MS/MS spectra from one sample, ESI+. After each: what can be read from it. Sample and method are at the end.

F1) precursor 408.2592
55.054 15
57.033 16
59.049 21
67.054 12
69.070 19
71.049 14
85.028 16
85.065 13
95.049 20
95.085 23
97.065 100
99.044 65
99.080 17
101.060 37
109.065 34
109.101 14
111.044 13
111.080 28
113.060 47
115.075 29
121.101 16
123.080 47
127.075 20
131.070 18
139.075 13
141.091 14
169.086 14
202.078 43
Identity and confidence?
Ion C19H38NO8+, likely [M+NH4]+ of C19H34O8; structure open. Eluted at 6.1 min.
Peak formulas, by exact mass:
- 169.086 C9H13O3+
- 141.091 C8H13O2+
- 139.075 C8H11O2+
- 131.070 C6H11O3+
- 127.075 C7H11O2+
- 115.075 C6H11O2+
- 113.060 C6H9O2+
- 111.080 C7H11O+
- 111.044 C6H7O2+
- 109.101 C8H13+
- 109.065 C7H9O+
- 101.060 C5H9O2+
- 99.080 C6H11O+
- 99.044 C5H7O2+
- 97.065 C6H9O+
- 95.085 C7H11+
- 95.049 C6H7O+
- 85.065 C5H9O+
- 85.028 C4H5O2+
- 71.049 C4H7O+
- 69.070 C5H9+
- 67.054 C5H7+
- 59.049 C3H7O+
- 57.033 C3H5O+
- 55.054 C4H7+

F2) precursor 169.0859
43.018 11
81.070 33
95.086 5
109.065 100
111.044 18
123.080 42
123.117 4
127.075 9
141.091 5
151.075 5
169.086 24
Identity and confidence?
Ion formula C9H13O3+; adduct and structure open. Eluted at 6.1 min.
Peak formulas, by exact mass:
- 169.086 C9H13O3+ precursor
- 151.075 C9H11O2+ loss of H2O
- 141.091 C8H13O2+ loss of CO
- 127.075 C7H11O2+ loss of C2H2O
- 111.044 C6H7O2+ loss of C3H6O
- 109.065 C7H9O+ loss of C2H4O2
- 95.086 C7H11+ loss of C2H2O3
- 81.070 C6H9+ loss of C3H4O3
- 43.018 C2H3O+

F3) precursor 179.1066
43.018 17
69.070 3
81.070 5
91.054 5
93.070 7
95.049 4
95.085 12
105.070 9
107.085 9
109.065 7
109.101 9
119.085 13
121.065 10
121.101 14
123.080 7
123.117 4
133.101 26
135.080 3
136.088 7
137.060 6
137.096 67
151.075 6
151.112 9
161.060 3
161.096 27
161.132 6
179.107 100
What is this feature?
Ion formula C11H15O2+; adduct and structure open. Class: Organooxygen compounds. Eluted at 6.1 min.
Peak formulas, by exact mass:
- 179.107 C11H15O2+ precursor
- 161.096 C11H13O+ loss of H2O
- 151.112 C10H15O+ loss of CO
- 151.075 C9H11O2+ loss of C2H4
- 137.060 C8H9O2+ loss of C3H6
- 135.080 C9H11O+ loss of C2H4O
- 133.101 C10H13+ loss of CH2O2
- 121.065 C8H9O+ loss of C3H6O
- 119.085 C9H11+ loss of C2H4O2
- 109.101 C8H13+ loss of C3H2O2
- 109.065 C7H9O+ loss of C4H6O
- 107.085 C8H11+ loss of C3H4O2
- 105.070 C8H9+ loss of C3H6O2
- 95.085 C7H11+ loss of C4H4O2
- 95.049 C6H7O+ loss of C5H8O
- 93.070 C7H9+ loss of C4H6O2
- 91.054 C7H7+ loss of C4H8O2
- 81.070 C6H9+ loss of C5H6O2
- 69.070 C5H9+
- 43.018 C2H3O+

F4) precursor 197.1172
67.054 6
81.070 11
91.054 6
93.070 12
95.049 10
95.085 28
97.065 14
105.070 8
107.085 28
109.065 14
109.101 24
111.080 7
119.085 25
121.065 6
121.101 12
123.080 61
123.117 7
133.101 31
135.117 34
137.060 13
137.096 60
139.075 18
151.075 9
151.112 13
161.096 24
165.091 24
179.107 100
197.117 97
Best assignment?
Ion formula C11H17O3+; adduct and structure open. Eluted at 6.1 min.
Peak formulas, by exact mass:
- 197.117 C11H17O3+ precursor
- 179.107 C11H15O2+ loss of H2O
- 165.091 C10H13O2+ loss of CH4O
- 161.096 C11H13O+ loss of 2 H2O
- 151.112 C10H15O+ loss of CH2O2
- 151.075 C9H11O2+ loss of C2H6O
- 139.075 C8H11O2+ loss of C3H6O
- 137.060 C8H9O2+ loss of C3H8O
- 135.117 C10H15+ loss of CH2O3
- 133.101 C10H13+ loss of CH2O2 + H2O
- 121.065 C8H9O+ loss of C3H8O2
- 119.085 C9H11+ loss of C2H6O3
- 111.080 C7H11O+ loss of C4H6O2
- 109.101 C8H13+ loss of C3H4O3
- 109.065 C7H9O+ loss of C4H8O2
- 107.085 C8H11+ loss of C3H6O3
- 105.070 C8H9+ loss of C3H8O3
- 97.065 C6H9O+
- 95.085 C7H11+
- 95.049 C6H7O+
- 93.070 C7H9+
- 91.054 C7H7+
- 81.070 C6H9+
- 67.054 C5H7+

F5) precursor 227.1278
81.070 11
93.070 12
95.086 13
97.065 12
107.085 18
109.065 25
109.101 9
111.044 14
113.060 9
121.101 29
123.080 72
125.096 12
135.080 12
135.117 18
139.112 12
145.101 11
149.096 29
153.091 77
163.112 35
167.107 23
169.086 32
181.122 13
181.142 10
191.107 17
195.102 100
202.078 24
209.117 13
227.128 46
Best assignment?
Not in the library, but it fragments like Methyl jasmonate (CCC=CCC1C(=O)CCC1CC(=O)OC) offset by +1.9793 = +O -CH2. Formula C12H18O4, [M+H]+. The scaffold is a hypothesis. Eluted at 6.2 min.
Peak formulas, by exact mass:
- 227.128 C12H19O4+ precursor
- 209.117 C12H17O3+ loss of H2O
- 195.102 C11H15O3+ loss of CH4O
- 191.107 C12H15O2+ loss of 2 H2O
- 169.086 C9H13O3+ loss of C3H6O
- 167.107 C10H15O2+ loss of C2H4O2
- 163.112 C11H15O+ loss of CH2O2 + H2O
- 153.091 C9H13O2+ loss of C3H6O2
- 149.096 C10H13O+ loss of C2H6O3
- 135.080 C9H11O+ loss of C3H8O3
- 113.060 C6H9O2+
- 111.044 C6H7O2+
- 109.101 C8H13+
- 109.065 C7H9O+
- 107.085 C8H11+
- 97.065 C6H9O+
- 95.086 C7H11+
- 93.070 C7H9+
- 81.070 C6H9+

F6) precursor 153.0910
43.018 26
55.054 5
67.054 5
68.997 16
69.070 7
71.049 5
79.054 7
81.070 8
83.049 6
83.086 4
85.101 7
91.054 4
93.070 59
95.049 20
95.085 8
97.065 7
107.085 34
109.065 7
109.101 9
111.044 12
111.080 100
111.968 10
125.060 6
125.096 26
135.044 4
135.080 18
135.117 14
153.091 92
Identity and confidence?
Ion formula C9H13O2+; adduct and structure open. Eluted at 6.2 min.
Peak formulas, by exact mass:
- 153.091 C9H13O2+ precursor
- 135.080 C9H11O+ loss of H2O
- 125.060 C7H9O2+ loss of C2H4
- 111.080 C7H11O+ loss of C2H2O
- 111.044 C6H7O2+ loss of C3H6
- 109.101 C8H13+ loss of CO2
- 109.065 C7H9O+ loss of C2H4O
- 107.085 C8H11+ loss of CH2O2
- 97.065 C6H9O+ loss of C3H4O
- 95.085 C7H11+ loss of C2H2O2
- 95.049 C6H7O+ loss of C3H6O
- 93.070 C7H9+ loss of C2H4O2
- 91.054 C7H7+ loss of C2H6O2
- 83.086 C6H11+ loss of C3H2O2
- 83.049 C5H7O+ loss of C4H6O
- 81.070 C6H9+ loss of C3H4O2
- 79.054 C6H7+ loss of C3H6O2
- 71.049 C4H7O+ loss of C5H6O
- 69.070 C5H9+ loss of C4H4O2
- 68.997 C3HO2+ loss of C6H12
- 67.054 C5H7+ loss of C4H6O2
- 55.054 C4H7+ loss of C5H6O2
- 43.018 C2H3O+

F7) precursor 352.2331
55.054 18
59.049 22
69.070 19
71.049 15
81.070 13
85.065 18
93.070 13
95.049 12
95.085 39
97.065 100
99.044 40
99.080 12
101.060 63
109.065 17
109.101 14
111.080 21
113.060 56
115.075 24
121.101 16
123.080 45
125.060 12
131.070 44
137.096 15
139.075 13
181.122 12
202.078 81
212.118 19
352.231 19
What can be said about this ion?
Ion C16H34NO7+, likely [M+NH4]+ of C16H30O7; structure open. Class: Organooxygen compounds. Eluted at 6.2 min.
Peak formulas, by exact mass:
- 352.231 C16H34NO7+ precursor
- 181.122 C11H17O2+
- 139.075 C8H11O2+
- 131.070 C6H11O3+
- 125.060 C7H9O2+
- 115.075 C6H11O2+
- 113.060 C6H9O2+
- 111.080 C7H11O+
- 109.101 C8H13+
- 109.065 C7H9O+
- 101.060 C5H9O2+
- 99.080 C6H11O+
- 99.044 C5H7O2+
- 97.065 C6H9O+
- 95.085 C7H11+
- 95.049 C6H7O+
- 93.070 C7H9+
- 85.065 C5H9O+
- 81.070 C6H9+
- 71.049 C4H7O+
- 69.070 C5H9+
- 59.049 C3H7O+
- 55.054 C4H7+

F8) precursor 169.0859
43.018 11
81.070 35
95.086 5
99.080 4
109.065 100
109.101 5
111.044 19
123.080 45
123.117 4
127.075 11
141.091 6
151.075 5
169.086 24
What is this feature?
Ion formula C9H13O3+; adduct and structure open. Eluted at 6.2 min.
Peak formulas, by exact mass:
- 169.086 C9H13O3+ precursor
- 151.075 C9H11O2+ loss of H2O
- 141.091 C8H13O2+ loss of CO
- 127.075 C7H11O2+ loss of C2H2O
- 111.044 C6H7O2+ loss of C3H6O
- 109.065 C7H9O+ loss of C2H4O2
- 99.080 C6H11O+ loss of C3H2O2
- 95.086 C7H11+ loss of C2H2O3
- 81.070 C6H9+ loss of C3H4O3
- 43.018 C2H3O+

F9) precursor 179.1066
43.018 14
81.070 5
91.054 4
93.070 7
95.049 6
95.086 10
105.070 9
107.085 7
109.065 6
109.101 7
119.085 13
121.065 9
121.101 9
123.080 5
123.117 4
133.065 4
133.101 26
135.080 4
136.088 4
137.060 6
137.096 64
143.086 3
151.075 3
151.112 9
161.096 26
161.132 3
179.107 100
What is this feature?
Ion formula C11H15O2+; adduct and structure open. Eluted at 6.2 min.
Peak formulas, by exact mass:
- 179.107 C11H15O2+ precursor
- 161.096 C11H13O+ loss of H2O
- 151.112 C10H15O+ loss of CO
- 151.075 C9H11O2+ loss of C2H4
- 143.086 C11H11+ loss of 2 H2O
- 137.060 C8H9O2+ loss of C3H6
- 135.080 C9H11O+ loss of C2H4O
- 133.101 C10H13+ loss of CH2O2
- 133.065 C9H9O+ loss of C2H6O
- 121.065 C8H9O+ loss of C3H6O
- 119.085 C9H11+ loss of C2H4O2
- 109.101 C8H13+ loss of C3H2O2
- 109.065 C7H9O+ loss of C4H6O
- 107.085 C8H11+ loss of C3H4O2
- 105.070 C8H9+ loss of C3H6O2
- 95.086 C7H11+ loss of C4H4O2
- 95.049 C6H7O+ loss of C5H8O
- 93.070 C7H9+ loss of C4H6O2
- 91.054 C7H7+ loss of C4H8O2
- 81.070 C6H9+ loss of C5H6O2
- 43.018 C2H3O+

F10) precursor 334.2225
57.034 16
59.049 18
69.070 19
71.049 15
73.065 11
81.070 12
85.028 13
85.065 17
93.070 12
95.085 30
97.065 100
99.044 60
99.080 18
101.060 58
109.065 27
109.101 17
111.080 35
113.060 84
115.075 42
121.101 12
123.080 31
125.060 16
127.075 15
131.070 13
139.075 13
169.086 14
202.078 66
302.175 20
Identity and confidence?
Ion C16H32NO6+, likely [M+NH4]+ of C16H28O6; structure open. Eluted at 6.2 min.
Peak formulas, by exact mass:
- 169.086 C9H13O3+
- 139.075 C8H11O2+
- 131.070 C6H11O3+
- 127.075 C7H11O2+
- 125.060 C7H9O2+
- 115.075 C6H11O2+
- 113.060 C6H9O2+
- 111.080 C7H11O+
- 109.101 C8H13+
- 109.065 C7H9O+
- 101.060 C5H9O2+
- 99.080 C6H11O+
- 99.044 C5H7O2+
- 97.065 C6H9O+
- 95.085 C7H11+
- 93.070 C7H9+
- 85.065 C5H9O+
- 85.028 C4H5O2+
- 81.070 C6H9+
- 73.065 C4H9O+
- 71.049 C4H7O+
- 69.070 C5H9+
- 59.049 C3H7O+
- 57.034 C3H5O+

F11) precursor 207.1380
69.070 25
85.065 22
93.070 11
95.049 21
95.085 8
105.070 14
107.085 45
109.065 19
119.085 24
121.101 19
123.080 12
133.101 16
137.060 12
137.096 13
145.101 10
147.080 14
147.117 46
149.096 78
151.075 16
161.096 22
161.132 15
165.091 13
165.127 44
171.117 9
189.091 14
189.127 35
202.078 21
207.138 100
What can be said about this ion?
Ion formula C13H19O2+; adduct and structure open. Eluted at 6.3 min.
Possible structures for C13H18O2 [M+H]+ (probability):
- 4-Oxo-b-ionone, CC(=O)C=CC1=C(C)C(=O)CCC1(C)C, p=11%
- 3,5,5-trimethyl-4-[(E)-3-oxobut-1-enyl]cyclohex-2-en-1-one, CC(=O)C=CC1C(C)=CC(=O)CC1(C)C, p=6%
- something else, p=83%
Peak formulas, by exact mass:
- 207.138 C13H19O2+ precursor
- 189.127 C13H17O+ loss of H2O
- 171.117 C13H15+ loss of 2 H2O
- 165.127 C11H17O+ loss of C2H2O
- 165.091 C10H13O2+ loss of C3H6
- 161.132 C12H17+ loss of CH2O2
- 161.096 C11H13O+ loss of C2H6O
- 151.075 C9H11O2+ loss of C4H8
- 149.096 C10H13O+ loss of C3H6O
- 147.117 C11H15+ loss of C2H4O2
- 147.080 C10H11O+ loss of C3H8O
- 145.101 C11H13+ loss of C2H6O2
- 137.060 C8H9O2+ loss of C5H10
- 133.101 C10H13+ loss of C3H6O2
- 119.085 C9H11+ loss of C4H8O2
- 109.065 C7H9O+ loss of C6H10O
- 107.085 C8H11+
- 105.070 C8H9+
- 95.085 C7H11+
- 95.049 C6H7O+
- 93.070 C7H9+
- 85.065 C5H9O+
- 69.070 C5H9+

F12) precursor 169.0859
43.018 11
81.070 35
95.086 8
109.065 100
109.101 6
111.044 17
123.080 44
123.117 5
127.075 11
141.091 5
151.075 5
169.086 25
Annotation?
Ion formula C9H13O3+; adduct and structure open. Eluted at 6.3 min.
Peak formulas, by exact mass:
- 169.086 C9H13O3+ precursor
- 151.075 C9H11O2+ loss of H2O
- 141.091 C8H13O2+ loss of CO
- 127.075 C7H11O2+ loss of C2H2O
- 111.044 C6H7O2+ loss of C3H6O
- 109.065 C7H9O+ loss of C2H4O2
- 95.086 C7H11+ loss of C2H2O3
- 81.070 C6H9+ loss of C3H4O3
- 43.018 C2H3O+

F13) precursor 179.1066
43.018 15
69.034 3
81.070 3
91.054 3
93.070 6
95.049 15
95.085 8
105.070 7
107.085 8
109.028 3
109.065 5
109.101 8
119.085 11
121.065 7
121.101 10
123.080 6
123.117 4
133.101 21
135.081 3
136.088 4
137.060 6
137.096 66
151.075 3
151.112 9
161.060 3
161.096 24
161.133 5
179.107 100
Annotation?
Ion formula C11H15O2+; adduct and structure open. Class: Organooxygen compounds. Eluted at 6.3 min.
Peak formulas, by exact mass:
- 179.107 C11H15O2+ precursor
- 161.096 C11H13O+ loss of H2O
- 151.112 C10H15O+ loss of CO
- 151.075 C9H11O2+ loss of C2H4
- 137.060 C8H9O2+ loss of C3H6
- 135.081 C9H11O+ loss of C2H4O
- 133.101 C10H13+ loss of CH2O2
- 121.065 C8H9O+ loss of C3H6O
- 119.085 C9H11+ loss of C2H4O2
- 109.101 C8H13+ loss of C3H2O2
- 109.065 C7H9O+ loss of C4H6O
- 109.028 C6H5O2+ loss of C5H10
- 107.085 C8H11+ loss of C3H4O2
- 105.070 C8H9+ loss of C3H6O2
- 95.085 C7H11+ loss of C4H4O2
- 95.049 C6H7O+ loss of C5H8O
- 93.070 C7H9+ loss of C4H6O2
- 91.054 C7H7+ loss of C4H8O2
- 81.070 C6H9+ loss of C5H6O2
- 69.034 C4H5O+
- 43.018 C2H3O+

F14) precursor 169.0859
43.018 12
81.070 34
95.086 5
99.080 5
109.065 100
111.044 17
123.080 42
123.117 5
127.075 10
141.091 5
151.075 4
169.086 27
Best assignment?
Ion formula C9H13O3+; adduct and structure open. Eluted at 6.4 min.
Peak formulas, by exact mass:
- 169.086 C9H13O3+ precursor
- 151.075 C9H11O2+ loss of H2O
- 141.091 C8H13O2+ loss of CO
- 127.075 C7H11O2+ loss of C2H2O
- 111.044 C6H7O2+ loss of C3H6O
- 109.065 C7H9O+ loss of C2H4O2
- 99.080 C6H11O+ loss of C3H2O2
- 95.086 C7H11+ loss of C2H2O3
- 81.070 C6H9+ loss of C3H4O3
- 43.018 C2H3O+

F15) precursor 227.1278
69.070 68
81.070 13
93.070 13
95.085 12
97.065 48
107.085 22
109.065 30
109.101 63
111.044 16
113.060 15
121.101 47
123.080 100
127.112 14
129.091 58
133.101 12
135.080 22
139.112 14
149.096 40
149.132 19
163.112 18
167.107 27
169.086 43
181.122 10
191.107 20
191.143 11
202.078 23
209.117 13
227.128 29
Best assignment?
Ion C12H19O4+, likely [M+H]+ of C12H18O4; structure open. Eluted at 6.4 min.
Peak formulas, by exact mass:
- 227.128 C12H19O4+ precursor
- 209.117 C12H17O3+ loss of H2O
- 191.107 C12H15O2+ loss of 2 H2O
- 181.122 C11H17O2+ loss of CH2O2
- 169.086 C9H13O3+ loss of C3H6O
- 167.107 C10H15O2+ loss of C2H4O2
- 163.112 C11H15O+ loss of CH2O2 + H2O
- 149.132 C11H17+ loss of CH2O4
- 149.096 C10H13O+ loss of C2H6O3
- 139.112 C9H15O+ loss of C3H4O3
- 135.080 C9H11O+ loss of C3H8O3
- 133.101 C10H13+ loss of C2H6O4
- 129.091 C7H13O2+ loss of C5H6O2
- 127.112 C8H15O+
- 113.060 C6H9O2+
- 111.044 C6H7O2+
- 109.101 C8H13+
- 109.065 C7H9O+
- 107.085 C8H11+
- 97.065 C6H9O+
- 95.085 C7H11+
- 93.070 C7H9+
- 81.070 C6H9+
- 69.070 C5H9+

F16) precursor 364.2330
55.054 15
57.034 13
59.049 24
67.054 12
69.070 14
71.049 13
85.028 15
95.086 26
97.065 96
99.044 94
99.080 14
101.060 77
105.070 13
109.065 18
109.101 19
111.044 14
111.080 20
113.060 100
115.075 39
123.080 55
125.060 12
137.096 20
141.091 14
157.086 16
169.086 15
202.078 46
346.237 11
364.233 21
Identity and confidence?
Ion C17H34NO7+, likely [M+NH4]+ of C17H30O7; structure open. Eluted at 6.4 min.
Peak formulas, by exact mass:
- 364.233 C17H34NO7+ precursor
- 169.086 C9H13O3+
- 157.086 C8H13O3+
- 141.091 C8H13O2+
- 125.060 C7H9O2+
- 115.075 C6H11O2+
- 113.060 C6H9O2+
- 111.080 C7H11O+
- 111.044 C6H7O2+
- 109.101 C8H13+
- 109.065 C7H9O+
- 105.070 C8H9+
- 101.060 C5H9O2+
- 99.080 C6H11O+
- 99.044 C5H7O2+
- 97.065 C6H9O+
- 95.086 C7H11+
- 85.028 C4H5O2+
- 71.049 C4H7O+
- 69.070 C5H9+
- 67.054 C5H7+
- 59.049 C3H7O+
- 57.034 C3H5O+
- 55.054 C4H7+

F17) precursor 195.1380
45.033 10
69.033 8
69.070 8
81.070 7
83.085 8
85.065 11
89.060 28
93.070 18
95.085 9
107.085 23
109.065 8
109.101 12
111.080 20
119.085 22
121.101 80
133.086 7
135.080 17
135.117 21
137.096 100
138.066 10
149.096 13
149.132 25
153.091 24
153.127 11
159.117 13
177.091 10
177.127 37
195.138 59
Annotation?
Ion formula C12H19O2+; adduct and structure open. Eluted at 6.4 min.
Peak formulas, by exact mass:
- 195.138 C12H19O2+ precursor
- 177.127 C12H17O+ loss of H2O
- 159.117 C12H15+ loss of 2 H2O
- 153.127 C10H17O+ loss of C2H2O
- 153.091 C9H13O2+ loss of C3H6
- 149.132 C11H17+ loss of CH2O2
- 149.096 C10H13O+ loss of C2H6O
- 135.117 C10H15+ loss of C2H4O2
- 135.080 C9H11O+ loss of C3H8O
- 119.085 C9H11+ loss of C3H8O2
- 111.080 C7H11O+ loss of C5H8O
- 109.101 C8H13+ loss of C4H6O2
- 109.065 C7H9O+ loss of C5H10O
- 107.085 C8H11+ loss of C4H8O2
- 95.085 C7H11+
- 93.070 C7H9+
- 85.065 C5H9O+
- 83.085 C6H11+
- 81.070 C6H9+
- 69.070 C5H9+
- 69.033 C4H5O+
- 45.033 C2H5O+

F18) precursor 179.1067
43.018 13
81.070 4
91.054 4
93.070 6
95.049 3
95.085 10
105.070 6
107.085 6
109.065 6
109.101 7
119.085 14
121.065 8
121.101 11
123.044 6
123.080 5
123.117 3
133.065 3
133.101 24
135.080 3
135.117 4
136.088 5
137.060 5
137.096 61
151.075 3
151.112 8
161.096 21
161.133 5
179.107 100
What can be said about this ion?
Ion formula C11H15O2+; adduct and structure open. Class: Organooxygen compounds. Eluted at 6.4 min.
Peak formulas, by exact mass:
- 179.107 C11H15O2+ precursor
- 161.096 C11H13O+ loss of H2O
- 151.112 C10H15O+ loss of CO
- 151.075 C9H11O2+ loss of C2H4
- 137.060 C8H9O2+ loss of C3H6
- 135.117 C10H15+ loss of CO2
- 135.080 C9H11O+ loss of C2H4O
- 133.101 C10H13+ loss of CH2O2
- 133.065 C9H9O+ loss of C2H6O
- 123.044 C7H7O2+ loss of C4H8
- 121.065 C8H9O+ loss of C3H6O
- 119.085 C9H11+ loss of C2H4O2
- 109.101 C8H13+ loss of C3H2O2
- 109.065 C7H9O+ loss of C4H6O
- 107.085 C8H11+ loss of C3H4O2
- 105.070 C8H9+ loss of C3H6O2
- 95.085 C7H11+ loss of C4H4O2
- 95.049 C6H7O+ loss of C5H8O
- 93.070 C7H9+ loss of C4H6O2
- 91.054 C7H7+ loss of C4H8O2
- 81.070 C6H9+ loss of C5H6O2
- 43.018 C2H3O+

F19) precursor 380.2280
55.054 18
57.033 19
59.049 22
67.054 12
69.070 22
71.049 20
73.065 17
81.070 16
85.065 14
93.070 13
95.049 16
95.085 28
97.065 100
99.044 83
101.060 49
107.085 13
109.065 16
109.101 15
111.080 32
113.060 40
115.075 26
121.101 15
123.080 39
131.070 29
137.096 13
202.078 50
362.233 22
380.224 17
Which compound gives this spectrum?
Ion C17H34NO8+, likely [M+NH4]+ of C17H30O8; structure open. Eluted at 6.4 min.
Peak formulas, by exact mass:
- 380.224 C17H34NO8+ precursor
- 131.070 C6H11O3+
- 115.075 C6H11O2+
- 113.060 C6H9O2+
- 111.080 C7H11O+
- 109.101 C8H13+
- 109.065 C7H9O+
- 107.085 C8H11+
- 101.060 C5H9O2+
- 99.044 C5H7O2+
- 97.065 C6H9O+
- 95.085 C7H11+
- 95.049 C6H7O+
- 93.070 C7H9+
- 85.065 C5H9O+
- 81.070 C6H9+
- 73.065 C4H9O+
- 71.049 C4H7O+
- 69.070 C5H9+
- 67.054 C5H7+
- 59.049 C3H7O+
- 57.033 C3H5O+
- 55.054 C4H7+

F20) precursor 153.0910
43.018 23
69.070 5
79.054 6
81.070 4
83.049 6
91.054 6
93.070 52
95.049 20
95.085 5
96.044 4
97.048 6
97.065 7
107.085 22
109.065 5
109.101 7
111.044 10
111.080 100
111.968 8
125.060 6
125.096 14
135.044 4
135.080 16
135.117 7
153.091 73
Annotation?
Ion formula C9H13O2+; adduct and structure open. Eluted at 6.4 min.
Peak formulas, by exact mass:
- 153.091 C9H13O2+ precursor
- 135.080 C9H11O+ loss of H2O
- 125.060 C7H9O2+ loss of C2H4
- 111.080 C7H11O+ loss of C2H2O
- 111.044 C6H7O2+ loss of C3H6
- 109.101 C8H13+ loss of CO2
- 109.065 C7H9O+ loss of C2H4O
- 107.085 C8H11+ loss of CH2O2
- 97.065 C6H9O+ loss of C3H4O
- 95.085 C7H11+ loss of C2H2O2
- 95.049 C6H7O+ loss of C3H6O
- 93.070 C7H9+ loss of C2H4O2
- 91.054 C7H7+ loss of C2H6O2
- 83.049 C5H7O+ loss of C4H6O
- 81.070 C6H9+ loss of C3H4O2
- 79.054 C6H7+ loss of C3H6O2
- 69.070 C5H9+ loss of C4H4O2
- 43.018 C2H3O+

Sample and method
Source given for the study: environmental samples
Method: laboratory 19
Extract: PPL solid-phase extraction
Material: algae extract
Dataset: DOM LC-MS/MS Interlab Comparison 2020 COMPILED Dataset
